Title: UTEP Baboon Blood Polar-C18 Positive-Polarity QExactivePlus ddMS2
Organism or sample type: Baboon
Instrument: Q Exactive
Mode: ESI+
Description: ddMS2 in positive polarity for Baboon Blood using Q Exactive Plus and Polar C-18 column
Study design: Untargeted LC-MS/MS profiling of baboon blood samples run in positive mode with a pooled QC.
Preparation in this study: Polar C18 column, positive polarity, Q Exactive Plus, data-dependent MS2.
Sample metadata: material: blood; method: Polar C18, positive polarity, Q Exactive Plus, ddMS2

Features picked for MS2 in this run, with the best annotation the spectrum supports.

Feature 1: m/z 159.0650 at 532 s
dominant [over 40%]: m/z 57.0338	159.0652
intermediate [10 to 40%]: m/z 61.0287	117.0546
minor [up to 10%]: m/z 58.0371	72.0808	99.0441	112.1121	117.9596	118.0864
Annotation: Composition C7H11O4+; not identified further.
Peak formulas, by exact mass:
159.0652 = precursor
117.0546 = C5H9O3+ (loss of C2H2O)
99.0441 = C5H7O2+ (loss of C2H4O2)
61.0287 = C2H5O2+ (loss of C5H6O2)
57.0338 = C3H5O+
Chance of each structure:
2-acetyloxyprop-1-enyl acetate, CC(=O)OC=C(C)OC(C)=O as [M+H]+, p=14%
[(E)-3-acetyloxyprop-2-enyl] acetate, CC(=O)OC=CCOC(C)=O as [M+H]+, p=13%
Glyceryl diacetate, CC(=O)OCC(CO)OC(C)=O as [M+H-H2O]+, p=5%
other, p=68%

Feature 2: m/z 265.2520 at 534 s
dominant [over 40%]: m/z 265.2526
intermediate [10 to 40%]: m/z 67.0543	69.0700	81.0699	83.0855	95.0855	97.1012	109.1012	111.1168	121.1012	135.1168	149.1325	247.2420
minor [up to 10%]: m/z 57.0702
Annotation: Composition C18H33O+; not identified further. Likely class: Fatty Acyls.
Peak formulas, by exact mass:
265.2526 = precursor
247.2420 = C18H31+ (loss of H2O)
149.1325 = C11H17+
135.1168 = C10H15+
121.1012 = C9H13+
111.1168 = C8H15+
109.1012 = C8H13+
97.1012 = C7H13+
95.0855 = C7H11+
83.0855 = C6H11+
81.0699 = C6H9+
69.0700 = C5H9+
67.0543 = C5H7+
57.0702 = C4H9+

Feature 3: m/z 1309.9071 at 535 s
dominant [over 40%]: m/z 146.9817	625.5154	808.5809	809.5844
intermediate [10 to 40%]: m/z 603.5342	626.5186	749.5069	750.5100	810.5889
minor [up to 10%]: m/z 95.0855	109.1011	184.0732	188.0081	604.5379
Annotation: Not annotated.

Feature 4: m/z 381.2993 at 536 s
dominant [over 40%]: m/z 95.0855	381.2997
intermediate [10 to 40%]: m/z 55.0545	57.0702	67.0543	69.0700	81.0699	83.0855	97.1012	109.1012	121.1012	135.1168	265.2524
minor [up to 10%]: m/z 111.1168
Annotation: Composition C23H41O4+; not identified further. Likely class: Glycerolipids.
Peak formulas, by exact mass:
381.2997 = precursor
265.2524 = C18H33O+
135.1168 = C10H15+
121.1012 = C9H13+
111.1168 = C8H15+
109.1012 = C8H13+
97.1012 = C7H13+
95.0855 = C7H11+
83.0855 = C6H11+
81.0699 = C6H9+
69.0700 = C5H9+
67.0543 = C5H7+
57.0702 = C4H9+
55.0545 = C4H7+

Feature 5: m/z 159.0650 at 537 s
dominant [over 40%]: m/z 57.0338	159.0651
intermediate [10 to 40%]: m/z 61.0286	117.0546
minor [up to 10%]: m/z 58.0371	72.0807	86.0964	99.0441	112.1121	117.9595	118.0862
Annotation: Composition C7H11O4+; not identified further.
Peak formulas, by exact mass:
159.0651 = precursor
117.0546 = C5H9O3+ (loss of C2H2O)
99.0441 = C5H7O2+ (loss of C2H4O2)
61.0286 = C2H5O2+ (loss of C5H6O2)
57.0338 = C3H5O+
Chance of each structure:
2-acetyloxyprop-1-enyl acetate, CC(=O)OC=C(C)OC(C)=O as [M+H]+, p=14%
[(E)-3-acetyloxyprop-2-enyl] acetate, CC(=O)OC=CCOC(C)=O as [M+H]+, p=13%
Glyceryl diacetate, CC(=O)OCC(CO)OC(C)=O as [M+H-H2O]+, p=5%
other, p=68%

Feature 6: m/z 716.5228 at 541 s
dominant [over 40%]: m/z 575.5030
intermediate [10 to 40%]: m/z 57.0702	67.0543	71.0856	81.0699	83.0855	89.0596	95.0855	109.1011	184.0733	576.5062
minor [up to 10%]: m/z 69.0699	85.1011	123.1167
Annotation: Composition C39H75NO8P+; not identified further. Likely class: Glycerophospholipids.
Peak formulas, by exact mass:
575.5030 = C37H67O4+
184.0733 = C5H15NO4P+
123.1167 = C9H15+
109.1011 = C8H13+
95.0855 = C7H11+
85.1011 = C6H13+
83.0855 = C6H11+
81.0699 = C6H9+
71.0856 = C5H11+
69.0699 = C5H9+
67.0543 = C5H7+
57.0702 = C4H9+

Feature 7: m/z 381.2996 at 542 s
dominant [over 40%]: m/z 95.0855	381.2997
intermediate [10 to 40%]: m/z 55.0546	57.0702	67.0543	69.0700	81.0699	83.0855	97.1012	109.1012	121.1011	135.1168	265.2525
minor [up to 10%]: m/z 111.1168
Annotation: Composition C23H41O4+; not identified further. Likely class: Glycerolipids.
Peak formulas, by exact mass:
381.2997 = precursor
265.2525 = C18H33O+
135.1168 = C10H15+
121.1011 = C9H13+
111.1168 = C8H15+
109.1012 = C8H13+
97.1012 = C7H13+
95.0855 = C7H11+
83.0855 = C6H11+
81.0699 = C6H9+
69.0700 = C5H9+
67.0543 = C5H7+
57.0702 = C4H9+
55.0546 = C4H7+

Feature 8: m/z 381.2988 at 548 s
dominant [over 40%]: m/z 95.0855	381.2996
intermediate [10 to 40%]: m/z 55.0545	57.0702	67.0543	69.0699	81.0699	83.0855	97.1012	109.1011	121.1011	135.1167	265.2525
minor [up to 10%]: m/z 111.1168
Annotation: Composition C23H41O4+; not identified further. Likely class: Glycerolipids.
Peak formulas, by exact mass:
381.2996 = precursor
265.2525 = C18H33O+
135.1167 = C10H15+
121.1011 = C9H13+
111.1168 = C8H15+
109.1011 = C8H13+
97.1012 = C7H13+
95.0855 = C7H11+
83.0855 = C6H11+
81.0699 = C6H9+
69.0699 = C5H9+
67.0543 = C5H7+
57.0702 = C4H9+
55.0545 = C4H7+

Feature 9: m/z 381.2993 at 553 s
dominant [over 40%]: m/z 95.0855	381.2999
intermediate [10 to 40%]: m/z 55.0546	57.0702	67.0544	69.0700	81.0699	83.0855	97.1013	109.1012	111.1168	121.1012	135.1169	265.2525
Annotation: Composition C23H41O4+; not identified further. Likely class: Glycerolipids.
Peak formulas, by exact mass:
381.2999 = precursor
265.2525 = C18H33O+
135.1169 = C10H15+
121.1012 = C9H13+
111.1168 = C8H15+
109.1012 = C8H13+
97.1013 = C7H13+
95.0855 = C7H11+
83.0855 = C6H11+
81.0699 = C6H9+
69.0700 = C5H9+
67.0544 = C5H7+
57.0702 = C4H9+
55.0546 = C4H7+

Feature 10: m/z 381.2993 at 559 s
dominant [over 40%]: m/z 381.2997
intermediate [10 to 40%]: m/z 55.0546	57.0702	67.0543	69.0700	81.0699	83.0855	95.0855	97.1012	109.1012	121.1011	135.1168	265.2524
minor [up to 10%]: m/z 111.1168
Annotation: Composition C23H41O4+; not identified further. Likely class: Glycerolipids.
Peak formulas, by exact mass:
381.2997 = precursor
265.2524 = C18H33O+
135.1168 = C10H15+
121.1011 = C9H13+
111.1168 = C8H15+
109.1012 = C8H13+
97.1012 = C7H13+
95.0855 = C7H11+
83.0855 = C6H11+
81.0699 = C6H9+
69.0700 = C5H9+
67.0543 = C5H7+
57.0702 = C4H9+
55.0546 = C4H7+

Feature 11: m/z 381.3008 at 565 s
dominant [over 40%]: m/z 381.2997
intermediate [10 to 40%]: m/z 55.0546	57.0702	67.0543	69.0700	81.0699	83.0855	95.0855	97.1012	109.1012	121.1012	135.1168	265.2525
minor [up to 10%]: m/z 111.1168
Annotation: Composition C23H41O4+; not identified further. Likely class: Glycerolipids.
Peak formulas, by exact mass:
381.2997 = precursor
265.2525 = C18H33O+
135.1168 = C10H15+
121.1012 = C9H13+
111.1168 = C8H15+
109.1012 = C8H13+
97.1012 = C7H13+
95.0855 = C7H11+
83.0855 = C6H11+
81.0699 = C6H9+
69.0700 = C5H9+
67.0543 = C5H7+
57.0702 = C4H9+
55.0546 = C4H7+

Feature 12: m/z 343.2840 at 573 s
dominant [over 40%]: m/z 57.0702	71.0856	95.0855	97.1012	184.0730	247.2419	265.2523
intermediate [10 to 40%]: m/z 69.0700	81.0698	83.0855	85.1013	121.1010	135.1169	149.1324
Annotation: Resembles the [M+H]+ spectrum of Methyl 12-hydroxyoctadecanoate (CCCCCCC(O)CCCCCCCCCCC(=O)OC, m/z 315.2894); the precursor differs by +CO. Likely C20H38O4, observed as [M+H]+. The scaffold is a hypothesis.
Peak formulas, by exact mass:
265.2523 = C18H33O+ (loss of C2H6O3)
247.2419 = C18H31+ (loss of C2H8O4)
149.1324 = C11H17+
135.1169 = C10H15+
121.1010 = C9H13+
97.1012 = C7H13+
95.0855 = C7H11+
85.1013 = C6H13+
83.0855 = C6H11+
81.0698 = C6H9+
71.0856 = C5H11+
69.0700 = C5H9+
57.0702 = C4H9+

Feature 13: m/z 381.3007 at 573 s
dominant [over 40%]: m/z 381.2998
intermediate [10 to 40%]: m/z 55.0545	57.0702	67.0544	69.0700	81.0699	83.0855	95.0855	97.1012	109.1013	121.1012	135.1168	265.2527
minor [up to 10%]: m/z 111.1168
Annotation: Composition C23H41O4+; not identified further. Likely class: Glycerolipids.
Peak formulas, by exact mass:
381.2998 = precursor
265.2527 = C18H33O+
135.1168 = C10H15+
121.1012 = C9H13+
111.1168 = C8H15+
109.1013 = C8H13+
97.1012 = C7H13+
95.0855 = C7H11+
83.0855 = C6H11+
81.0699 = C6H9+
69.0700 = C5H9+
67.0544 = C5H7+
57.0702 = C4H9+
55.0545 = C4H7+

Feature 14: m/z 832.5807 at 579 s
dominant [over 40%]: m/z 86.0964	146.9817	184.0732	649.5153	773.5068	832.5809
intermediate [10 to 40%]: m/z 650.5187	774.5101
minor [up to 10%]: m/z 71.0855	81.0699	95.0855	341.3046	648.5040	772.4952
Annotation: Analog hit: PC 36:4 | [M+Na]+ | delta +28.0313 | +C2H4. Formula C46H84NO8P, [M+Na]+. The formula is firmer than the structure.
Peak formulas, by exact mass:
832.5809 = precursor
773.5068 = C43H75NaO8P+ (loss of C3H9N)
341.3046 = C21H41O3+
146.9817 = C2H5NaO4P+
95.0855 = C7H11+
86.0964 = C5H12N+
81.0699 = C6H9+
71.0855 = C5H11+

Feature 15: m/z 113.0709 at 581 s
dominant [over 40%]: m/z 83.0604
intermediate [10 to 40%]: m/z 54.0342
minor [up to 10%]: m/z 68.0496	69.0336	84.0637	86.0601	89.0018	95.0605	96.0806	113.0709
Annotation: Composition C5H9N2O+; not identified further.
Peak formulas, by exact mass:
113.0709 = precursor
83.0604 = C4H7N2+ (loss of CH2O)
69.0336 = C4H5O+ (loss of CH4N2)
54.0342 = C3H4N+ (loss of C2H5NO)
Chance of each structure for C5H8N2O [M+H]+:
2H-pyrimidin-1-ylmethanol, OCN1C=CC=NC1, p=24%
N#CCCN1COC1 (in silico), p=3%
other, p=73%

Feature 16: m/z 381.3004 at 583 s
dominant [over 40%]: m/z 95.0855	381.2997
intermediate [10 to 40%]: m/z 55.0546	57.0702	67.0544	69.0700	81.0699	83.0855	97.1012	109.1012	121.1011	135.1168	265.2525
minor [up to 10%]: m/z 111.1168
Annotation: Composition C23H41O4+; not identified further. Likely class: Glycerolipids.
Peak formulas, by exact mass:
381.2997 = precursor
265.2525 = C18H33O+
135.1168 = C10H15+
121.1011 = C9H13+
111.1168 = C8H15+
109.1012 = C8H13+
97.1012 = C7H13+
95.0855 = C7H11+
83.0855 = C6H11+
81.0699 = C6H9+
69.0700 = C5H9+
67.0544 = C5H7+
57.0702 = C4H9+
55.0546 = C4H7+

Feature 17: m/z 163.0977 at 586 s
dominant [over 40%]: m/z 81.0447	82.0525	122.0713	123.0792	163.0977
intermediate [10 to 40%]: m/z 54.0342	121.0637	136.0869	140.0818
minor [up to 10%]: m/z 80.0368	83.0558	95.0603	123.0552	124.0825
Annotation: Composition C8H11N4+; not identified further.
Peak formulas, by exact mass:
163.0977 = precursor
136.0869 = C7H10N3+ (loss of HCN)
123.0792 = C6H9N3+•
122.0713 = C6H8N3+ (loss of C2H3N)
121.0637 = C6H7N3+•
95.0603 = C5H7N2+ (loss of C3H4N2)
81.0447 = C4H5N2+ (loss of C4H6N2)
54.0342 = C3H4N+

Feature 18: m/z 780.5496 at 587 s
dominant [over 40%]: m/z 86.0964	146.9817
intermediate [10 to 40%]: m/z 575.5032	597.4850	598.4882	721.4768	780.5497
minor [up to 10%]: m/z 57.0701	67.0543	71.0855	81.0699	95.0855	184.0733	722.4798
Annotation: Likely formula C42H80NO8P ([M+Na]+, ion C42H80NNaO8P+). Likely class: Glycerophospholipids.
Peak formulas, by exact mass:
780.5497 = precursor
721.4768 = C39H71NaO8P+ (loss of C3H9N)
575.5032 = C37H67O4+
146.9817 = C2H5NaO4P+
95.0855 = C7H11+
86.0964 = C5H12N+
81.0699 = C6H9+
71.0855 = C5H11+
67.0543 = C5H7+
57.0701 = C4H9+

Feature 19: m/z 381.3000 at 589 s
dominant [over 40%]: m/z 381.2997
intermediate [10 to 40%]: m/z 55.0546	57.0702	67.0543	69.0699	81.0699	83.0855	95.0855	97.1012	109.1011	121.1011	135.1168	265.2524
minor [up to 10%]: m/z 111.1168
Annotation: Composition C23H41O4+; not identified further. Likely class: Glycerolipids.
Peak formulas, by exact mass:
381.2997 = precursor
265.2524 = C18H33O+
135.1168 = C10H15+
121.1011 = C9H13+
111.1168 = C8H15+
109.1011 = C8H13+
97.1012 = C7H13+
95.0855 = C7H11+
83.0855 = C6H11+
81.0699 = C6H9+
69.0699 = C5H9+
67.0543 = C5H7+
57.0702 = C4H9+
55.0546 = C4H7+

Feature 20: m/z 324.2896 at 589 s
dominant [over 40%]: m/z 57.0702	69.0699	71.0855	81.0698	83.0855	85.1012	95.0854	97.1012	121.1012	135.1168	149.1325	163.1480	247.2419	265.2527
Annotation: Composition C20H38NO2+; not identified further.
Peak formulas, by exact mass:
265.2527 = C18H33O+ (loss of C2H5NO)
247.2419 = C18H31+ (loss of C2H7NO2)
163.1480 = C12H19+
149.1325 = C11H17+
135.1168 = C10H15+
121.1012 = C9H13+
97.1012 = C7H13+
95.0854 = C7H11+
85.1012 = C6H13+
83.0855 = C6H11+
81.0698 = C6H9+
71.0855 = C5H11+
69.0699 = C5H9+
57.0702 = C4H9+

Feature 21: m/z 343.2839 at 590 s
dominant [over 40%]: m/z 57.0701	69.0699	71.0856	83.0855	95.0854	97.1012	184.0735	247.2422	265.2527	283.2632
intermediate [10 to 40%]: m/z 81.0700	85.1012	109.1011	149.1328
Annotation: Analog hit: Methyl 12-hydroxyoctadecanoate | CCCCCCC(O)CCCCCCCCCCC(=O)OC | [M+H]+ | delta +27.9949 | +CO. Formula C20H38O4, [M+H]+. Treat the relationship as a lead only.
Peak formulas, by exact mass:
265.2527 = C18H33O+ (loss of C2H6O3)
247.2422 = C18H31+ (loss of C2H8O4)
149.1328 = C11H17+
109.1011 = C8H13+
97.1012 = C7H13+
95.0854 = C7H11+
85.1012 = C6H13+
83.0855 = C6H11+
81.0700 = C6H9+
71.0856 = C5H11+
69.0699 = C5H9+
57.0701 = C4H9+

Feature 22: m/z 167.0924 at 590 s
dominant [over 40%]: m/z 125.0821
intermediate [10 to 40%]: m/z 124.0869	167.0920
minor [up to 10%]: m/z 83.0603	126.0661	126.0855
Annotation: Likely formula C7H10N4O ([M+H]+, ion C7H11N4O+). Likely class: Organonitrogen compounds.
Peak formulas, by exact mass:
167.0920 = precursor
125.0821 = C5H9N4+ (loss of C2H2O)
124.0869 = C6H10N3+ (loss of HNCO)
83.0603 = C4H7N2+ (loss of C3H4N2O)
Chance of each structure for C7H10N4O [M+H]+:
CC(=O)Nc1nc(C)nc(C)n1 (in silico), p=6%
CC(=O)Nc1nnc(C)c(C)n1 (in silico), p=5%
N-[6-(methylamino)pyrimidin-4-yl]acetamide, CNc1cc(NC(C)=O)ncn1, p=4%
other, p=85%

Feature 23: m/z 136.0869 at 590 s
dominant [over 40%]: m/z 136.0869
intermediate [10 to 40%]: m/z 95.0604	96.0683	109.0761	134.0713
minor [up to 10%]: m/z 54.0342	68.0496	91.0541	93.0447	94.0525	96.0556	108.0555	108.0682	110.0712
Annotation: Composition C7H10N3+; not identified further.
Peak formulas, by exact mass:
136.0869 = precursor
110.0712 = C5H8N3+ (loss of C2H2)
109.0761 = C6H9N2+ (loss of HCN)
108.0682 = C6H8N2+•
108.0555 = C5H6N3+ (loss of C2H4)
96.0556 = C4H6N3+ (loss of C3H4)
95.0604 = C5H7N2+ (loss of C2H3N)
94.0525 = C5H6N2+•
93.0447 = C5H5N2+ (loss of C2H5N)
68.0496 = C4H6N+ (loss of C3H4N2)
54.0342 = C3H4N+ (loss of C4H6N2)

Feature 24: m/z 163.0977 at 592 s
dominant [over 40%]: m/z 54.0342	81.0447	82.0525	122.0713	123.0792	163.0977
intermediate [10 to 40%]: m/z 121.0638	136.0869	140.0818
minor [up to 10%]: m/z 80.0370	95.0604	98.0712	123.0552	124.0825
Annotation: Composition C8H11N4+; not identified further.
Peak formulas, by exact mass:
163.0977 = precursor
136.0869 = C7H10N3+ (loss of HCN)
123.0792 = C6H9N3+•
122.0713 = C6H8N3+ (loss of C2H3N)
121.0638 = C6H7N3+•
95.0604 = C5H7N2+ (loss of C3H4N2)
81.0447 = C4H5N2+ (loss of C4H6N2)
54.0342 = C3H4N+

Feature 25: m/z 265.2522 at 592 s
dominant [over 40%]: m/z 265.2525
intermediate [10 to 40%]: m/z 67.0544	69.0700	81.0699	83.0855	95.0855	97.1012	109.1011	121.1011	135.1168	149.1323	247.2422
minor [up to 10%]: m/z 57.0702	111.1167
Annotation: Composition C18H33O+; not identified further. Likely class: Fatty Acyls.
Peak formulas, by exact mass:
265.2525 = precursor
247.2422 = C18H31+ (loss of H2O)
149.1323 = C11H17+
135.1168 = C10H15+
121.1011 = C9H13+
111.1167 = C8H15+
109.1011 = C8H13+
97.1012 = C7H13+
95.0855 = C7H11+
83.0855 = C6H11+
81.0699 = C6H9+
69.0700 = C5H9+
67.0544 = C5H7+
57.0702 = C4H9+

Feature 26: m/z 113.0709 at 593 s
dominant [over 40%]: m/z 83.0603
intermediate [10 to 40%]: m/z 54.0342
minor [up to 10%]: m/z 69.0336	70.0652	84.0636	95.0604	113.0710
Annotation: Composition C5H9N2O+; not identified further.
Peak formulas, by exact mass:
113.0710 = precursor
83.0603 = C4H7N2+ (loss of CH2O)
54.0342 = C3H4N+ (loss of C2H5NO)
Chance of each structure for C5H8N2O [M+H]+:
2H-pyrimidin-1-ylmethanol, OCN1C=CC=NC1, p=24%
N#CCCN1COC1 (in silico), p=3%
other, p=73%

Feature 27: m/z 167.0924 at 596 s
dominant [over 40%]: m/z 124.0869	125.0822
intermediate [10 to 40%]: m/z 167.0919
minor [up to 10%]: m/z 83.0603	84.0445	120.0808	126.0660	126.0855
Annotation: Likely formula C7H10N4O ([M+H]+, ion C7H11N4O+). Likely class: Organonitrogen compounds.
Peak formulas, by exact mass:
167.0919 = precursor
125.0822 = C5H9N4+ (loss of C2H2O)
124.0869 = C6H10N3+ (loss of HNCO)
83.0603 = C4H7N2+ (loss of C3H4N2O)
Chance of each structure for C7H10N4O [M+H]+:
CC(=O)Nc1nc(C)nc(C)n1 (in silico), p=6%
CC(=O)Nc1nnc(C)c(C)n1 (in silico), p=5%
N-[6-(methylamino)pyrimidin-4-yl]acetamide, CNc1cc(NC(C)=O)ncn1, p=4%
other, p=85%

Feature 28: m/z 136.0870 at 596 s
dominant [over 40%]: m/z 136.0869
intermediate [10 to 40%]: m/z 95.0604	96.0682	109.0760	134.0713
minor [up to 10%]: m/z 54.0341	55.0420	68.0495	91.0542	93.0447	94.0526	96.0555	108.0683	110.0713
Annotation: Composition C7H10N3+; not identified further.
Peak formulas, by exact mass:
136.0869 = precursor
110.0713 = C5H8N3+ (loss of C2H2)
109.0760 = C6H9N2+ (loss of HCN)
108.0683 = C6H8N2+•
96.0555 = C4H6N3+ (loss of C3H4)
95.0604 = C5H7N2+ (loss of C2H3N)
94.0526 = C5H6N2+•
93.0447 = C5H5N2+ (loss of C2H5N)
68.0495 = C4H6N+ (loss of C3H4N2)
54.0341 = C3H4N+ (loss of C4H6N2)

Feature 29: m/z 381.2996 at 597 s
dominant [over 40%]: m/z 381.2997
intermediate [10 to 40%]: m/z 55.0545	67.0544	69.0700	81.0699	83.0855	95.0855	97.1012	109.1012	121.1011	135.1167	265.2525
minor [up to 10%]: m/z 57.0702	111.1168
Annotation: Composition C23H41O4+; not identified further. Likely class: Glycerolipids.
Peak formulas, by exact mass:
381.2997 = precursor
265.2525 = C18H33O+
135.1167 = C10H15+
121.1011 = C9H13+
111.1168 = C8H15+
109.1012 = C8H13+
97.1012 = C7H13+
95.0855 = C7H11+
83.0855 = C6H11+
81.0699 = C6H9+
69.0700 = C5H9+
67.0544 = C5H7+
57.0702 = C4H9+
55.0545 = C4H7+

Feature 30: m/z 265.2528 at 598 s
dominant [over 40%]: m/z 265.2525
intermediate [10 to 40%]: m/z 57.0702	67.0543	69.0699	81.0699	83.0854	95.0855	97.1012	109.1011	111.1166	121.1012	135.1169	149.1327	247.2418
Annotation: Composition C18H33O+; not identified further. Likely class: Fatty Acyls.
Peak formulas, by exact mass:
265.2525 = precursor
247.2418 = C18H31+ (loss of H2O)
149.1327 = C11H17+
135.1169 = C10H15+
121.1012 = C9H13+
111.1166 = C8H15+
109.1011 = C8H13+
97.1012 = C7H13+
95.0855 = C7H11+
83.0854 = C6H11+
81.0699 = C6H9+
69.0699 = C5H9+
67.0543 = C5H7+
57.0702 = C4H9+

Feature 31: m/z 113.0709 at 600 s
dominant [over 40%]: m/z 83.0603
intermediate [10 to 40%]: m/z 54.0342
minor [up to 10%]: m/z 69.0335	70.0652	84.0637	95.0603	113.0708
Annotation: Composition C5H9N2O+; not identified further.
Peak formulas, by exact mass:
113.0708 = precursor
83.0603 = C4H7N2+ (loss of CH2O)
54.0342 = C3H4N+ (loss of C2H5NO)

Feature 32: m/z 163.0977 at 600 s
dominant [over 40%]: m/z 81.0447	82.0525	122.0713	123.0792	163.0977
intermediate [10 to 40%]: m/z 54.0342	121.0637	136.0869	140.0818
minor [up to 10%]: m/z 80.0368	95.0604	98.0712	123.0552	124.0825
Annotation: Composition C8H11N4+; not identified further.
Peak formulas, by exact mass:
163.0977 = precursor
136.0869 = C7H10N3+ (loss of HCN)
123.0792 = C6H9N3+•
122.0713 = C6H8N3+ (loss of C2H3N)
121.0637 = C6H7N3+•
95.0604 = C5H7N2+ (loss of C3H4N2)
81.0447 = C4H5N2+ (loss of C4H6N2)
54.0342 = C3H4N+

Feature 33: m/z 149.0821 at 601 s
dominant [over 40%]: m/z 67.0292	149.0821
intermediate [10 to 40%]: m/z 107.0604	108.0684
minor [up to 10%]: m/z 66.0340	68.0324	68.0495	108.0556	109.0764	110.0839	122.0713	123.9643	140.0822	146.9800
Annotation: Composition C7H9N4+; not identified further.
Peak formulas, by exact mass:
149.0821 = precursor
122.0713 = C6H8N3+ (loss of HCN)
109.0764 = C6H9N2+ (loss of CN2)
108.0684 = C6H8N2+•
107.0604 = C6H7N2+ (loss of CH2N2)
68.0495 = C4H6N+ (loss of C3H3N3)
67.0292 = C3H3N2+ (loss of C4H6N2)
66.0340 = C4H4N+ (loss of C3H5N3)
